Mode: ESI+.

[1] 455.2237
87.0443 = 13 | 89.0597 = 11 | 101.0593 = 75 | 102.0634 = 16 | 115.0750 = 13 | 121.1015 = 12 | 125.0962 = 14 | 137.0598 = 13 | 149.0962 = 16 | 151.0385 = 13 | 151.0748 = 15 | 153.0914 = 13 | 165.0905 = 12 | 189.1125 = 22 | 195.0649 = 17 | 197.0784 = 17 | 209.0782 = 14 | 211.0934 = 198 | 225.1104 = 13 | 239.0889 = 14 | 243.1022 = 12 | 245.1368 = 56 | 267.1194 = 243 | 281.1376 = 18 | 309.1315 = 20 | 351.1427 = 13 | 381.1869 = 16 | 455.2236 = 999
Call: Likely formula C21H36O9 ([M+Na]+, ion C21H36NaO9+). Confidence 0.96. Observed at 6.8 min.
Peak formulas, by exact mass: 87.0443: C4H7O2+; 89.0597: C4H9O2+; 101.0593: C5H9O2+; 115.0750: C6H11O2+; 121.1015: C9H13+; 125.0962: C8H13O+; 137.0598: C8H9O2+; 149.0962: C10H13O+; 151.0385: C8H7O3+; 151.0748: C9H11O2+; 165.0905: C10H13O2+; 195.0649: C10H11O4+; 197.0784: C8H14NaO4+; 209.0782: C9H14NaO4+; 211.0934: C9H16NaO4+; 225.1104: C12H17O4+; 239.0889: C10H16NaO5+; 245.1368: C12H21O5+; 267.1194: C12H20NaO5+; 281.1376: C15H21O5+; 381.1869: C18H30NaO7+; 455.2236: C21H36NaO9+ (precursor)

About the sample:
Source given for the study: environmental samples
MS platform: LTQ Orbitrap Elite
Material: sea spray aerosol on filter
Dataset: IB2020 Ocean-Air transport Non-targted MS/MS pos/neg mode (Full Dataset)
